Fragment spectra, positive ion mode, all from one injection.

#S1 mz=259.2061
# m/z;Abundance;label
105.0704;44;C8H9+
117.0703;22;C9H9+
118.9677;26;
129.0705;18;C10H9+
143.0863;24;C11H11+
147.1170;34;C11H15+
161.1326;72;C12H17+ (C6H10O lost)
171.1178;18;C13H15+ (C5H12O lost)
173.1329;42;C13H17+ (C5H10O lost)
185.1332;24;C14H17+ (C4H10O lost)
189.1281;24;C13H17O+ (C5H10 lost)
199.1488;24;C15H19+ (C3H8O lost)
241.1955;65;C18H25+ (H2O lost)
259.2060;100;precursor
Result: The ion is C18H27O+. Class: Fatty Acyls. Eluted at 11.2 min.

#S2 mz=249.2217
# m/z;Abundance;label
67.0547;34;C5H7+
69.0705;17;C5H9+
79.0547;15;C6H7+
81.0340;22;C5H5O+
81.0703;40;C6H9+
93.0703;13;C7H9+
95.0496;23;C6H7O+
95.0856;39;C7H11+
97.1016;14;C7H13+
107.0860;16;C8H11+
109.1015;27;C8H13+
133.1018;14;C10H13+
151.1116;32;C10H15O+ (C7H14 lost)
249.2214;100;precursor
Result: The ion is C17H29O+. Eluted at 11.2 min.

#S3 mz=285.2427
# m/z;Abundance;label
67.0546;25;C5H7+
69.0702;37;C5H9+
81.0701;66;C6H9+
83.0857;71;C6H11+
95.0856;100;C7H11+
97.1013;45;C7H13+
109.1013;66;C8H13+
111.1168;19;C8H15+
123.1169;29;C9H15+
135.1169;22;C10H15+
137.1326;15;C10H17+
149.1327;21;C11H17+
249.2214;25;C17H29O+ (2 H2O lost)
285.2428;39;precursor
Result: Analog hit: FA 16:1 | [M+H]+ | delta +30.0106 | +CH2O. Formula C17H32O3, [M+H]+. Treat the relationship as a lead only. Eluted at 11.2 min.

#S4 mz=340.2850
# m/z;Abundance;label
67.0546;6;C5H7+
69.0703;5;C5H9+
81.0702;4;C6H9+
93.0700;8;C7H9+
95.0494;5;C6H7O+
95.0856;5;C7H11+
107.0856;6;C8H11+
147.1170;5;C11H15+
149.1327;6;C11H17+
151.1118;11;C10H15O+
161.1329;8;C12H17+
241.1952;6;C18H25+ (C2H13NO3 lost)
277.2166;100;C18H29O2+ (C2H9NO lost)
295.2273;14;C18H31O3+ (C2H7N lost)
Result: Ion C20H38NO3+, likely [M+NH4]+ of C20H34O3; structure open. Eluted at 11.2 min.

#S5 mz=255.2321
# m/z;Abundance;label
55.0548;8;C4H7+
67.0547;10;C5H7+
69.0703;12;C5H9+
81.0701;26;C6H9+
83.0857;13;C6H11+
95.0857;24;C7H11+
97.1013;9;C7H13+
109.1014;14;C8H13+
121.1012;7;C9H13+
123.1168;10;C9H15+
135.1169;9;C10H15+
137.1327;7;C10H17+
149.1328;7;
255.2321;100;precursor
Result: The ion is C16H31O2+. Eluted at 11.2 min.

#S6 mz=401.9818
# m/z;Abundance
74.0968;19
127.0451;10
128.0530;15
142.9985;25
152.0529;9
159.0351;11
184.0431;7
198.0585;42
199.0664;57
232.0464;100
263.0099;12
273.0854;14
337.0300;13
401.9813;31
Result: Unknown. Eluted at 11.2 min.

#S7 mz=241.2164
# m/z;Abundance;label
57.0705;36;C4H9+
69.0703;75;C5H9+
81.0702;44;C6H9+
83.0858;42;C6H11+
95.0856;50;C7H11+
97.1014;42;C7H13+
107.0855;32;C8H11+
109.1014;46;C8H13+
111.1169;23;C8H15+
121.1013;58;C9H13+
135.1170;66;
149.1326;27;
191.1795;100;C14H23+ (CH6O2 lost)
209.1903;57;C14H25O+ (CH4O lost)
Result: Ion C15H29O2+, likely [M+H]+ of C15H28O2; structure open. Class: Fatty Acyls. Eluted at 11.3 min.

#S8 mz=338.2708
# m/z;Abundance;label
60.0449;18;C2H6NO+
67.0547;26;C5H7+
69.0704;15;C5H9+
81.0702;39;C6H9+
83.0857;11;C6H11+
95.0857;35;C7H11+
97.1013;15;C7H13+
100.1122;15;C6H14N+
109.1014;17;C8H13+
121.1012;9;C9H13+
123.1170;10;C9H15+
135.1171;9;C10H15+
296.2588;26;C18H34NO2+ (C2H2O lost)
338.2698;100;precursor
Result: The ion is C20H36NO3+. Eluted at 11.3 min.

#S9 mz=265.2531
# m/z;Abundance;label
67.0547;29;C5H7+
69.0703;42;C5H9+
71.0496;29;C4H7O+
81.0701;100;C6H9+
83.0857;42;C6H11+
93.0700;29;C7H9+
95.0856;95;C7H11+
97.1013;32;C7H13+
107.0859;27;C8H11+
109.1014;50;C8H13+
135.1170;51;C10H15+
149.1327;33;C11H17+
247.2424;51;C18H31+ (H2O lost)
265.2526;78;precursor
Result: [M+H-H2O]+ of FA 18:1, C18H34O2; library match, given at the level the spectrum supports. Compound class: fatty acid. Eluted at 11.4 min.

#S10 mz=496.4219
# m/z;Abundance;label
89.0598;75;
133.0860;52;
177.1120;17;
283.1753;100;C12H27O7+
455.3154;13;
496.4222;12;precursor
Result: Ion C26H58NO7+, likely [M+NH4]+ of C26H54O7; structure open. Class: Organooxygen compounds. Eluted at 11.4 min.
Ranked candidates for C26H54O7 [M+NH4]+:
- 3,6,9,12,15,18-Hexaoxadotriacontan-1-ol, CCCCCCCCCCCCCCOCCOCCOCCOCCOCCOCCO 0.30
- CCCCCCCCCCCCC(C)OCCOCCOCCOCCOCCOCCO (in silico) 0.07
- not listed 0.63

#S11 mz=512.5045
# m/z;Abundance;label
57.0705;6;C4H9+
59.0495;5;C3H7O+
70.0657;5;C4H8N+
88.0760;16;C4H10NO+
89.0597;18;
102.0914;10;C5H12NO+
133.0862;11;
228.2325;6;C14H30NO+
256.2638;100;C16H34NO+
274.2747;9;C16H36NO2+
283.2633;89;C18H35O2+
311.2953;6;C20H39O2+
327.2021;6;
512.5040;74;precursor
Result: The ion is C32H66NO3+. Eluted at 11.4 min.

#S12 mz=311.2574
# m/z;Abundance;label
67.0548;22;C5H7+
69.0704;20;C5H9+
81.0702;53;C6H9+
83.0857;23;C6H11+
95.0857;70;C7H11+
97.0648;27;C6H9O+
107.0856;21;C8H11+
109.1013;36;C8H13+
121.1014;50;C9H13+
135.1169;42;C10H15+
149.1327;19;C11H17+
275.2372;38;C19H31O+ (2 H2O lost)
293.2473;100;C19H33O2+ (H2O lost)
311.2572;77;precursor
Result: The ion is C19H35O3+. Eluted at 11.5 min.

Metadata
Mass spectrometer: Q Exactive
Study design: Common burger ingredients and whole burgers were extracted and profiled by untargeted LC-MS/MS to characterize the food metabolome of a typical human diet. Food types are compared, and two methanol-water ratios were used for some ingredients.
Extract: methanol-water 1:1
Material: Onions
Method: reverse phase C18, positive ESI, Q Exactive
Title: Burger ingredients common human diet
Tags: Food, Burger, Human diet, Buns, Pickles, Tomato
